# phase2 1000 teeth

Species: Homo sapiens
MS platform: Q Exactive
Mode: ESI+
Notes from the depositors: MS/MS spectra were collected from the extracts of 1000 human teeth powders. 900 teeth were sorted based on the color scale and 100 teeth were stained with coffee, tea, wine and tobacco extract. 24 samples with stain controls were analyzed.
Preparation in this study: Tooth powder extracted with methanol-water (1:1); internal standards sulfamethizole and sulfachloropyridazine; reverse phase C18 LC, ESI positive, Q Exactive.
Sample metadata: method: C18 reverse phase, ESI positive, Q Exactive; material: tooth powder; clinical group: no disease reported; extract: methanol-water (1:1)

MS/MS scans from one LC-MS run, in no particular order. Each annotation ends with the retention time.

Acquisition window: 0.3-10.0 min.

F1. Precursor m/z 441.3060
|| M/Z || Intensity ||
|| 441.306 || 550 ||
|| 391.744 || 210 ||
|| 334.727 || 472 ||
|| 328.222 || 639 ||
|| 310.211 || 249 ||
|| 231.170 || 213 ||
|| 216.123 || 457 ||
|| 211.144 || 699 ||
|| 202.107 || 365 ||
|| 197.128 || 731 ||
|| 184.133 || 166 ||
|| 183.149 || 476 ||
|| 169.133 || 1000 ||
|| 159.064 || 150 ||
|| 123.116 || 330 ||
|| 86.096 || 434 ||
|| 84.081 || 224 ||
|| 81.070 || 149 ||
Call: C22H41N4O5+; most likely C22H40N4O5 as [M+H]+. No structure assigned. tR 2.47 min.
Annotated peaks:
- m/z 81.070 C6H9+
- m/z 84.081 C5H10N+
- m/z 86.096 C5H12N+
- m/z 123.116 C9H15+
- m/z 159.064 C7H11O4+
- m/z 169.133 C9H17N2O+
- m/z 183.149 C10H19N2O+
- m/z 184.133 C10H18NO2+
- m/z 197.128 C10H17N2O2+
- m/z 202.107 C9H16NO4+
- m/z 211.144 C11H19N2O2+
- m/z 216.123 C10H18NO4+
- m/z 231.170 C11H23N2O3+
- m/z 310.211 C16H28N3O3+
- m/z 328.222 C16H30N3O4+
- m/z 441.306 C22H41N4O5+ precursor

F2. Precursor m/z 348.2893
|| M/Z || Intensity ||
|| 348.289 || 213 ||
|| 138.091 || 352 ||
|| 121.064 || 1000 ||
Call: [M+H]+ of C22H37NO2; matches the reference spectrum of Oc1ccc(CCNC(=O)CCCCCCCCCCCCC)cc1. Branching and double-bond position are not determined by this spectrum. tR 5.88 min.
Annotated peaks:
- m/z 121.064 C8H9O+
- m/z 138.091 C8H12NO+
- m/z 348.289 C22H38NO2+ precursor

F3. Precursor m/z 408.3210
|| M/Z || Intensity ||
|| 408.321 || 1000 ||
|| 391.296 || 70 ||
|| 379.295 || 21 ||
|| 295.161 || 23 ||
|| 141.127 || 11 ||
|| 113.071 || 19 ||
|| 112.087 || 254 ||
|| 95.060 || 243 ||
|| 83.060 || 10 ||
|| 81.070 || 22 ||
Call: C23H42N3O3+; most likely C23H41N3O3 as [M+H]+. No structure assigned. tR 3.28 min.
Annotated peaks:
- m/z 81.070 C6H9+
- m/z 83.060 C4H7N2+
- m/z 95.060 C5H7N2+
- m/z 112.087 C5H10N3+
- m/z 113.071 C5H9N2O+
- m/z 141.127 C9H17O+
- m/z 379.295 C22H39N2O3+
- m/z 391.296 C23H39N2O3+
- m/z 408.321 C23H42N3O3+ precursor
Candidates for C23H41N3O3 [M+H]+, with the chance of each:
- O=C(O)CCCCCCCCCCCCCCCCC(=O)NCCc1cnc[nH]1 (in silico) 0.11
- CCCCCCCCCCCCCCCCC(=O)NC(Cc1ncc[nH]1)C(=O)O 0.09
- 2-(heptadecanoylamino)-3-(1H-imidazol-5-yl)propanoic acid, CCCCCCCCCCCCCCCCC(=O)NC(Cc1cnc[nH]1)C(=O)O (in silico) 0.03
- not listed 0.77

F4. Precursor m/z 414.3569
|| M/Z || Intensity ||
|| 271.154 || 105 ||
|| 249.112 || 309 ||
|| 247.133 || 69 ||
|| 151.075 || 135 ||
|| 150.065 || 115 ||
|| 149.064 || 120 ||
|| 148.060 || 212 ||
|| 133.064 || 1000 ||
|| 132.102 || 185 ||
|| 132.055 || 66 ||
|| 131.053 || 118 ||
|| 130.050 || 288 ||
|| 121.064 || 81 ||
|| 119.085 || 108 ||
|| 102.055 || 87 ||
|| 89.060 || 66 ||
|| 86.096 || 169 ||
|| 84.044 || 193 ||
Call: The ion is C24H48NO4+. tR 5.74 min.
Annotated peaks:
- m/z 84.044 C4H6NO+
- m/z 86.096 C5H12N+
- m/z 102.055 C4H8NO2+
- m/z 119.085 C9H11+
- m/z 121.064 C8H9O+
- m/z 130.050 C5H8NO3+
- m/z 132.102 C6H14NO2+
- m/z 133.064 C9H9O+
- m/z 148.060 C5H10NO4+
- m/z 151.075 C9H11O2+

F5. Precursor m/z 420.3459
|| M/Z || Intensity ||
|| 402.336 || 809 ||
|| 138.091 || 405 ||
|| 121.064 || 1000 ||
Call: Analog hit: 3-hydroxyhexadecanoyl tyramine | CCCCCCCCCCCCCC(O)CC(=O)NCCc1ccc(O)cc1 | [M+H]+ | delta +28.0313 | +C2H4. Ion C26H46NO3+, neutral C26H45NO3. Probably C2H4 more (chain two carbons longer, or two methyls); the site is not known. tR 5.55 min.
Annotated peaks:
- m/z 121.064 C8H9O+
- m/z 138.091 C8H12NO+
- m/z 402.336 C26H44NO2+

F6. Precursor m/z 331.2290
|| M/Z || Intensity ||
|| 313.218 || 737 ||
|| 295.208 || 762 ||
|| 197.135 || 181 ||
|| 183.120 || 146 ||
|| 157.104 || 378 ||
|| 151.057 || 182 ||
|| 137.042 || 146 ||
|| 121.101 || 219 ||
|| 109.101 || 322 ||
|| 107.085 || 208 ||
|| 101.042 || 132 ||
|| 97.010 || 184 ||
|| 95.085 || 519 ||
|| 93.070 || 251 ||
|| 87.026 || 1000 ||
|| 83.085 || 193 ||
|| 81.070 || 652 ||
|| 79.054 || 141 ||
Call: Best formula C18H34O3S as [M+H]+; not identified further. tR 5.09 min.
Annotated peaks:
- m/z 79.054 C6H7+
- m/z 81.070 C6H9+
- m/z 83.085 C6H11+
- m/z 87.026 C4H7S+
- m/z 93.070 C7H9+
- m/z 95.085 C7H11+
- m/z 97.010 C5H5S+
- m/z 101.042 C5H9S+
- m/z 107.085 C8H11+
- m/z 109.101 C8H13+
- m/z 121.101 C9H13+
- m/z 137.042 C8H9S+
- m/z 151.057 C9H11S+
- m/z 157.104 C9H17S+
- m/z 183.120 C11H19S+
- m/z 197.135 C12H21S+
- m/z 295.208 C18H31OS+
- m/z 313.218 C18H33O2S+

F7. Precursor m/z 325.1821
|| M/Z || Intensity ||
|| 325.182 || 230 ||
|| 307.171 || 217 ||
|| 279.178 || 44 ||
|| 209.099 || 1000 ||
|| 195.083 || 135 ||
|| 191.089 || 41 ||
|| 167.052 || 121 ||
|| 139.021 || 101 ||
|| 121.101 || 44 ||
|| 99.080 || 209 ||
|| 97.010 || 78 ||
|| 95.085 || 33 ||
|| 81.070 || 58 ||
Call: The ion is C18H29O3S+. tR 5.38 min.
Annotated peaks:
- m/z 81.070 C6H9+
- m/z 97.010 C5H5S+
- m/z 99.080 C6H11O+
- m/z 121.101 C9H13+
- m/z 139.021 C7H7OS+
- m/z 167.052 C9H11OS+
- m/z 191.089 C12H15S+
- m/z 195.083 C11H15OS+
- m/z 209.099 C12H17OS+
- m/z 279.178 C17H27OS+
- m/z 307.171 C18H27O2S+
- m/z 325.182 C18H29O3S+ precursor

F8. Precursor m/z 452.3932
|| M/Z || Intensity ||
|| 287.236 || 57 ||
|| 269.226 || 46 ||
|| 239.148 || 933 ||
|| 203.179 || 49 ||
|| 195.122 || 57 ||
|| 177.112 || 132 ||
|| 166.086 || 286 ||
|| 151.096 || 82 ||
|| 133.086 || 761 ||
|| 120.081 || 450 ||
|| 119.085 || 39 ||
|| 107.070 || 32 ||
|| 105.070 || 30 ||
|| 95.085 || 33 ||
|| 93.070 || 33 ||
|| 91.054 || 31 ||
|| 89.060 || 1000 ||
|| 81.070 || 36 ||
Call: The ion is C24H54NO6+. Likely class: Organooxygen compounds. tR 6.36 min.
Annotated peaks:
- m/z 151.096 C6H15O4+
- m/z 195.122 C8H19O5+
- m/z 203.179 C15H23+
- m/z 239.148 C10H23O6+

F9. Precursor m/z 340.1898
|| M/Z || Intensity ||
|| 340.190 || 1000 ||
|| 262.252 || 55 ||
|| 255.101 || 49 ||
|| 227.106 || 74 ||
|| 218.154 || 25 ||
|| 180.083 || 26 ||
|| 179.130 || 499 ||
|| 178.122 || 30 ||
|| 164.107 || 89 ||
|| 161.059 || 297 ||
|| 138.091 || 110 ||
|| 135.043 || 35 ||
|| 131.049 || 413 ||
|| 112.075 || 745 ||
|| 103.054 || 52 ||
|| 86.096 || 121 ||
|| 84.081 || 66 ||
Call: The ion is C21H26NO3+. Likely class: Benzodioxoles. tR 5.11 min.
Annotated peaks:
- m/z 84.081 C5H10N+
- m/z 86.096 C5H12N+
- m/z 103.054 C8H7+
- m/z 112.075 C6H10NO+
- m/z 131.049 C9H7O+
- m/z 135.043 C8H7O2+
- m/z 138.091 C8H12NO+
- m/z 161.059 C10H9O2+
- m/z 164.107 C10H14NO+
- m/z 179.130 C11H17NO+•
- m/z 227.106 C15H15O2+
- m/z 255.101 C16H15O3+
- m/z 340.190 C21H26NO3+ precursor

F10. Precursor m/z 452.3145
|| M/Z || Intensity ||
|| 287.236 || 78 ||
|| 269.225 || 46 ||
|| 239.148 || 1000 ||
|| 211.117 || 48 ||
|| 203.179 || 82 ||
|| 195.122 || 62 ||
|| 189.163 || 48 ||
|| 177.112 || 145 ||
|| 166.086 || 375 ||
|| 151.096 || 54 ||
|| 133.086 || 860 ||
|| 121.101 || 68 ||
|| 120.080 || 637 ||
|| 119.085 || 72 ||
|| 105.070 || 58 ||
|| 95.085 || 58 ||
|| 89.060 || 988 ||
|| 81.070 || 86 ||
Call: Lipid FA 20:4 amide of phenylalanine (C29H41NO3, [M+H]+), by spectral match. tR 6.37 min.
Annotated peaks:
- m/z 81.070 C6H9+
- m/z 95.085 C7H11+
- m/z 105.070 C8H9+
- m/z 119.085 C9H11+
- m/z 120.080 C8H10N+
- m/z 121.101 C9H13+
- m/z 166.086 C9H12NO2+
- m/z 189.163 C14H21+
- m/z 203.179 C15H23+
- m/z 269.225 C20H29+
- m/z 287.236 C20H31O+

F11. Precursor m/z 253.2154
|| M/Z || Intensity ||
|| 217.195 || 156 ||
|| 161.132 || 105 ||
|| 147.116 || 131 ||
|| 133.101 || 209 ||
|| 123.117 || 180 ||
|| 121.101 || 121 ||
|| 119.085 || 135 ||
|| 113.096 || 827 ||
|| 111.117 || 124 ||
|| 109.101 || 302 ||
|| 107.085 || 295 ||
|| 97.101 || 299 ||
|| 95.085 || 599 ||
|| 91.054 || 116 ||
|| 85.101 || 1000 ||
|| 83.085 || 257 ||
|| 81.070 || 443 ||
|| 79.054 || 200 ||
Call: The ion is C16H29O2+. tR 5.21 min.
Annotated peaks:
- m/z 79.054 C6H7+
- m/z 81.070 C6H9+
- m/z 83.085 C6H11+
- m/z 85.101 C6H13+
- m/z 91.054 C7H7+
- m/z 95.085 C7H11+
- m/z 97.101 C7H13+
- m/z 107.085 C8H11+
- m/z 109.101 C8H13+
- m/z 111.117 C8H15+
- m/z 113.096 C7H13O+
- m/z 119.085 C9H11+
- m/z 121.101 C9H13+
- m/z 123.117 C9H15+
- m/z 133.101 C10H13+
- m/z 217.195 C16H25+

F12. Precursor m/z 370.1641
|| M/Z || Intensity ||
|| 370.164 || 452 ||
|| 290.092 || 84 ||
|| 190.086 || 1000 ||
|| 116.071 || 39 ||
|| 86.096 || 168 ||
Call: C21H24NO5+; most likely C21H23NO5 as [M+H]+. No structure assigned. tR 2.77 min.
Annotated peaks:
- m/z 86.096 C5H12N+
- m/z 190.086 C11H12NO2+
- m/z 370.164 C21H24NO5+ precursor
Candidates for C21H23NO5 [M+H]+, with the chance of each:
- Canadaline, COc1ccc(CC2c3cc4c(cc3CCN2C)OCO4)c(C=O)c1OC 0.15
- Allocryptopine, COc1ccc2c(c1OC)CN(C)CCc1cc3c(cc1C(=O)C2)OCO3 0.06
- COc1ccc2c(c1OC)COC2C1c2cc3c(cc2CCN1C)OCO3 (in silico) 0.04
- not listed 0.75

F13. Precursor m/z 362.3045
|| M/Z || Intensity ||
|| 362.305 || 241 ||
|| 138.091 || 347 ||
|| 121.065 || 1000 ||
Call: The ion is C23H40NO2+. tR 6.07 min.
Annotated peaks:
- m/z 121.065 C8H9O+
- m/z 138.091 C8H12NO+
- m/z 362.305 C23H40NO2+ precursor

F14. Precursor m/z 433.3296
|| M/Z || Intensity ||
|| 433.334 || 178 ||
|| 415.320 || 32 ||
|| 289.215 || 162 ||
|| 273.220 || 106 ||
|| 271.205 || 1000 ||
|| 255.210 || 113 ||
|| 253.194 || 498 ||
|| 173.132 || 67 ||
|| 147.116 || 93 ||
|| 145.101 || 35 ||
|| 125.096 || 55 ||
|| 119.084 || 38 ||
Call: C27H45O4+; most likely C27H44O4 as [M+H]+. No structure assigned. tR 5.54 min.
Annotated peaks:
- m/z 125.096 C8H13O+
- m/z 147.116 C11H15+
- m/z 173.132 C13H17+
- m/z 255.210 C19H27+
- m/z 271.205 C19H27O+
- m/z 273.220 C19H29O+
- m/z 289.215 C19H29O2+
- m/z 433.334 C27H45O4+ precursor
Candidates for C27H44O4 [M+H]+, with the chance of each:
- Gitogenin, CC1CCC2(OC1)OC1CC3C4CCC5CC(O)C(O)CC5(C)C4CCC3(C)C1C2C 0.35
- CC1CCC2(OC1)OC1CC3C4CCC5C(O)C(O)CCC5(C)C4CCC3(C)C1C2C 0.08
- 5beta-spirostan-1beta,3alpha-diol, CC1CCC2(OC1)OC1CC3C4CCC5CC(O)CC(O)C5(C)C4CCC3(C)C1C2C 0.07
- Rockogenin, CC1CCC2(OC1)OC1CC3C4CCC5CC(O)CCC5(C)C4CC(O)C3(C)C1C2C 0.06
- Chlorogenin, CC1CCC2(OC1)OC1CC3C4CC(O)C5CC(O)CCC5(C)C4CCC3(C)C1C2C 0.05
- not listed 0.39

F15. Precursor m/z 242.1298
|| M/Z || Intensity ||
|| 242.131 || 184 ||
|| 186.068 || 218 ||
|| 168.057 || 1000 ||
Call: threo-Dihydrobupropion, CC(NC(C)(C)C)C(O)c1cccc(Cl)c1; C13H20ClNO, [M+H]+. No standard was run. Likely class: Benzene and substituted derivatives. tR 2.59 min.
Annotated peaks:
- m/z 168.057 C9H11ClN+
- m/z 186.068 C9H13ClNO+
- m/z 242.131 C13H21ClNO+ precursor
Candidates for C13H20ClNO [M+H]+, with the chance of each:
- threo-Dihydrobupropion, CC(NC(C)(C)C)C(O)c1cccc(Cl)c1 0.93
- not listed 0.07

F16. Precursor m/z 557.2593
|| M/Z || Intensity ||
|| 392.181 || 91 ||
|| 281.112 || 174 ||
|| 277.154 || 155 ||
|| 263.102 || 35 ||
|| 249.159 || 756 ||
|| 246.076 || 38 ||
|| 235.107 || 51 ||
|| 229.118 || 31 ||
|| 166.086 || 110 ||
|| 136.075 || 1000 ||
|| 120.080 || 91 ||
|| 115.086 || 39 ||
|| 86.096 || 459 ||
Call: C28H37N4O8+; most likely C28H36N4O8 as [M+H]+. No structure assigned. tR 2.45 min.
Annotated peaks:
- m/z 86.096 C5H12N+
- m/z 120.080 C8H10N+
- m/z 136.075 C8H10NO+
- m/z 166.086 C9H12NO2+
- m/z 235.107 C12H15N2O3+
- m/z 249.159 C14H21N2O2+
- m/z 277.154 C15H21N2O3+
- m/z 281.112 C13H17N2O5+
- m/z 392.181 C19H26N3O6+
Candidates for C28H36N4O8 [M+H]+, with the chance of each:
- CC(C)CC(NC(=O)C(N)Cc1ccc(O)cc1)C(=O)NC(CC(=O)O)C(=O)NC(Cc1ccccc1)C(=O)O (in silico) 0.13
- CCC(C)C(NC(=O)C(N)Cc1ccc(O)cc1)C(=O)NC(CC(=O)O)C(=O)NC(Cc1ccccc1)C(=O)O (in silico) 0.03
- not listed 0.84

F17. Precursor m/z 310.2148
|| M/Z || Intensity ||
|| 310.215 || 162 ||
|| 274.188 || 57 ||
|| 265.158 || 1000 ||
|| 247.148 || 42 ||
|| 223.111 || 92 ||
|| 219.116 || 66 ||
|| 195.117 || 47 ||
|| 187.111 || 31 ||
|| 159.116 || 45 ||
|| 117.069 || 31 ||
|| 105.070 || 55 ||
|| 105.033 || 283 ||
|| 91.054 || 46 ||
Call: The ion is C21H28NO+. tR 3.50 min.
Annotated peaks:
- m/z 91.054 C7H7+
- m/z 105.033 C7H5O+
- m/z 105.070 C8H9+
- m/z 159.116 C12H15+
- m/z 195.117 C15H15+
- m/z 223.111 C16H15O+
- m/z 247.148 C19H19+
- m/z 265.158 C19H21O+
- m/z 310.215 C21H28NO+ precursor

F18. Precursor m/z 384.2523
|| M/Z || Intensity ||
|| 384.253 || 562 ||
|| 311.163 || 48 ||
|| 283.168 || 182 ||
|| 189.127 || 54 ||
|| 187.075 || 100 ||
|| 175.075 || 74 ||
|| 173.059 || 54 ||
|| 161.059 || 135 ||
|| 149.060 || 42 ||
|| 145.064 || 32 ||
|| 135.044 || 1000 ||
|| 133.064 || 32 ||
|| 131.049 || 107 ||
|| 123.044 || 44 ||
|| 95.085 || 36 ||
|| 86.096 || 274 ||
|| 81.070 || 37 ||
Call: Level 2: guineensine | C24H33NO3 | [M+H]+ | CC(C)CNC(=O)C=CC=CCCCCCCC=Cc1ccc2c(c1)OCO2 The spectrum does not place double bonds or branches. tR 5.91 min.
Annotated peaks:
- m/z 81.070 C6H9+
- m/z 86.096 C5H12N+
- m/z 95.085 C7H11+
- m/z 123.044 C7H7O2+
- m/z 131.049 C9H7O+
- m/z 135.044 C8H7O2+
- m/z 149.060 C9H9O2+
- m/z 161.059 C10H9O2+
- m/z 173.059 C11H9O2+
- m/z 175.075 C11H11O2+
- m/z 187.075 C12H11O2+
- m/z 283.168 C19H23O2+
- m/z 311.163 C20H23O3+
- m/z 384.253 C24H34NO3+ precursor

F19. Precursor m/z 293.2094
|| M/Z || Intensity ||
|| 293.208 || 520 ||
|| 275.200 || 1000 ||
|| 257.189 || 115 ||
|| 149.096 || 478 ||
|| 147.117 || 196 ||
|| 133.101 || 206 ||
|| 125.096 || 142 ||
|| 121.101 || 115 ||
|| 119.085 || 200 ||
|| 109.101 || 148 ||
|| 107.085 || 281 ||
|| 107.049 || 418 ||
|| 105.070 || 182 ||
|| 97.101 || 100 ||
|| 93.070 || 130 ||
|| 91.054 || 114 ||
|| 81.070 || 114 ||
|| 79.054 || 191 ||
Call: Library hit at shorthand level: FA 18:2;O3 | C18H32O5 | [M+H-2H2O]+. The places of the oxygens and of any double bond are not determined. tR 5.16 min.
Annotated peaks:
- m/z 79.054 C6H7+
- m/z 81.070 C6H9+
- m/z 91.054 C7H7+
- m/z 93.070 C7H9+
- m/z 97.101 C7H13+
- m/z 105.070 C8H9+
- m/z 107.049 C7H7O+
- m/z 107.085 C8H11+
- m/z 109.101 C8H13+
- m/z 119.085 C9H11+
- m/z 121.101 C9H13+
- m/z 125.096 C8H13O+
- m/z 133.101 C10H13+
- m/z 147.117 C11H15+
- m/z 149.096 C10H13O+
- m/z 257.189 C18H25O+
- m/z 275.200 C18H27O2+
- m/z 293.208 C18H29O3+ precursor

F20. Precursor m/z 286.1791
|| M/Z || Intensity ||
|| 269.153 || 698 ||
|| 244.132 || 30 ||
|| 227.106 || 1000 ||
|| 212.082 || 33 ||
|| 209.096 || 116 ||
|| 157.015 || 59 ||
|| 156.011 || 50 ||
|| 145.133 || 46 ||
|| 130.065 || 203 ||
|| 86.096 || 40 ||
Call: The ion is C18H24NO2+. tR 2.51 min.
Annotated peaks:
- m/z 130.065 C9H8N+
- m/z 209.096 C15H13O+
- m/z 227.106 C15H15O2+
- m/z 269.153 C18H21O2+

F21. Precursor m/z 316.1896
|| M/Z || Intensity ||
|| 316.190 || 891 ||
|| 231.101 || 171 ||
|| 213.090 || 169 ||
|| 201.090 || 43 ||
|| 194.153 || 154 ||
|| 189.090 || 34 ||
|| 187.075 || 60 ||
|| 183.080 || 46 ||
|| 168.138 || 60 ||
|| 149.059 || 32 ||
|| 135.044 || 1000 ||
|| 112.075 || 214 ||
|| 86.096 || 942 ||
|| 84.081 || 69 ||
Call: Level 3: C19H25NO3 | [M+H]+ | piperettine or isomer | O=C(CCCCC=Cc1ccc2c(c1)OCO2)N1CCCCC1. tR 4.82 min.
Annotated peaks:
- m/z 84.081 C5H10N+
- m/z 86.096 C5H12N+
- m/z 112.075 C6H10NO+
- m/z 135.044 C8H7O2+
- m/z 187.075 C12H11O2+
- m/z 189.090 C12H13O2+
- m/z 194.153 C12H20NO+
- m/z 213.090 C14H13O2+
- m/z 231.101 C14H15O3+
- m/z 316.190 C19H26NO3+ precursor

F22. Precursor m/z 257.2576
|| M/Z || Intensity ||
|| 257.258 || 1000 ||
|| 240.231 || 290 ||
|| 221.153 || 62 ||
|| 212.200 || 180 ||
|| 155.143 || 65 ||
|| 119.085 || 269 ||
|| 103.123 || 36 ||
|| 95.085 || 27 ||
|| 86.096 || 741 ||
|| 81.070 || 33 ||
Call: Level 3: C15H32N2O | [M+H]+ | C(CN)CCCNC(=O)CCCCCCCCC or isomer. tR 3.43 min.
Annotated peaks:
- m/z 81.070 C6H9+
- m/z 86.096 C5H12N+
- m/z 95.085 C7H11+
- m/z 103.123 C5H15N2+
- m/z 155.143 C10H19O+
- m/z 240.231 C15H30NO+
- m/z 257.258 C15H33N2O+ precursor

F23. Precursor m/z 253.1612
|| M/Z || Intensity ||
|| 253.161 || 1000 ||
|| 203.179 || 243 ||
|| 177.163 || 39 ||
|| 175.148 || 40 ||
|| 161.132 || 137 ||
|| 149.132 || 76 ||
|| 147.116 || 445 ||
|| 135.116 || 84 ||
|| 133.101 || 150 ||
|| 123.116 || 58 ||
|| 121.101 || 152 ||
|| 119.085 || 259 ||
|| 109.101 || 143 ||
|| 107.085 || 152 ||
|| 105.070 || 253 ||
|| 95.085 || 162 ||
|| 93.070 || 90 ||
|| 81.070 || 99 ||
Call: Tentative composition C15H25OS+. tR 4.36 min.
Annotated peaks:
- m/z 81.070 C6H9+
- m/z 93.070 C7H9+
- m/z 95.085 C7H11+
- m/z 105.070 C8H9+
- m/z 107.085 C8H11+
- m/z 109.101 C8H13+
- m/z 119.085 C9H11+
- m/z 121.101 C9H13+
- m/z 123.116 C9H15+
- m/z 133.101 C10H13+
- m/z 135.116 C10H15+
- m/z 147.116 C11H15+
- m/z 149.132 C11H17+
- m/z 161.132 C12H17+
- m/z 175.148 C13H19+
- m/z 177.163 C13H21+
- m/z 203.179 C15H23+
- m/z 253.161 C15H25OS+ precursor

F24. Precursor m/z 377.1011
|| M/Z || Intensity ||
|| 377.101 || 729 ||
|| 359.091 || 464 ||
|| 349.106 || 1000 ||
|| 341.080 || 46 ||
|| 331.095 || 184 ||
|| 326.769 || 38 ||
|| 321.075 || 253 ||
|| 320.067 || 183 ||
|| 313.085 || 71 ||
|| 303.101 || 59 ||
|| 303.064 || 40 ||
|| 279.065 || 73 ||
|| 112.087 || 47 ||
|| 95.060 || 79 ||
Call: The ion is C22H17O6+. tR 5.23 min.
Annotated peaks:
- m/z 279.065 C17H11O4+
- m/z 303.064 C19H11O4+
- m/z 303.101 C20H15O3+
- m/z 313.085 C21H13O3+
- m/z 320.067 C19H12O5+•
- m/z 321.075 C19H13O5+
- m/z 331.095 C21H15O4+
- m/z 341.080 C22H13O4+
- m/z 349.106 C21H17O5+
- m/z 359.091 C22H15O5+
- m/z 377.101 C22H17O6+ precursor

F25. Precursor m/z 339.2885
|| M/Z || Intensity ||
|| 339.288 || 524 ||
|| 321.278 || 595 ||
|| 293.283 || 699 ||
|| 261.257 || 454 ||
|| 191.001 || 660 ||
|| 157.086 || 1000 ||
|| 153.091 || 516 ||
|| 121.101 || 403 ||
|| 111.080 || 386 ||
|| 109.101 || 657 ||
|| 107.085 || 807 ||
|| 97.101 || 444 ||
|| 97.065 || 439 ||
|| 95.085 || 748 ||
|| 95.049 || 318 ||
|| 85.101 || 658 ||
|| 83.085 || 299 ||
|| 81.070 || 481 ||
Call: The ion is C21H39O3+. tR 6.41 min.
Annotated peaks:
- m/z 81.070 C6H9+
- m/z 83.085 C6H11+
- m/z 85.101 C6H13+
- m/z 95.049 C6H7O+
- m/z 95.085 C7H11+
- m/z 97.065 C6H9O+
- m/z 97.101 C7H13+
- m/z 107.085 C8H11+
- m/z 109.101 C8H13+
- m/z 111.080 C7H11O+
- m/z 121.101 C9H13+
- m/z 153.091 C9H13O2+
- m/z 157.086 C8H13O3+
- m/z 261.257 C19H33+
- m/z 293.283 C20H37O+
- m/z 321.278 C21H37O2+
- m/z 339.288 C21H39O3+ precursor

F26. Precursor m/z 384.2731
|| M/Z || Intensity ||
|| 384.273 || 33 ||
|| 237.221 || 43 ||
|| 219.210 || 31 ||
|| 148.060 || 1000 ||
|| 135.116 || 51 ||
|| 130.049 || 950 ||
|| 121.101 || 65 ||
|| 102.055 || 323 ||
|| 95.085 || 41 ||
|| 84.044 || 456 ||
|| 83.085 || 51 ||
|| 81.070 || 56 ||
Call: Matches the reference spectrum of FA 16:1 amide of glutamic acid: C21H37NO5, ion [M+H]+. tR 5.24 min.
Annotated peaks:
- m/z 81.070 C6H9+
- m/z 83.085 C6H11+
- m/z 84.044 C4H6NO+
- m/z 95.085 C7H11+
- m/z 102.055 C4H8NO2+
- m/z 121.101 C9H13+
- m/z 130.049 C5H8NO3+
- m/z 135.116 C10H15+
- m/z 148.060 C5H10NO4+
- m/z 219.210 C16H27+
- m/z 237.221 C16H29O+
- m/z 384.273 C21H38NO5+ precursor

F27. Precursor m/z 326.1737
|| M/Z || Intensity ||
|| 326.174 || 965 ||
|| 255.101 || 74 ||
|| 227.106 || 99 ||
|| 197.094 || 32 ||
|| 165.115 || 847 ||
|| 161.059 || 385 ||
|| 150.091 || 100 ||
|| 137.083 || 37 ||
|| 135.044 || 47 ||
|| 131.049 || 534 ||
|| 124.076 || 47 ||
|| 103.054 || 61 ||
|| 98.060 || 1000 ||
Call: The ion is C20H24NO3+. tR 4.76 min.
Annotated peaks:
- m/z 98.060 C5H8NO+
- m/z 103.054 C8H7+
- m/z 124.076 C7H10NO+
- m/z 131.049 C9H7O+
- m/z 135.044 C8H7O2+
- m/z 150.091 C9H12NO+
- m/z 161.059 C10H9O2+
- m/z 165.115 C10H15NO+•
- m/z 227.106 C15H15O2+
- m/z 255.101 C16H15O3+
- m/z 326.174 C20H24NO3+ precursor
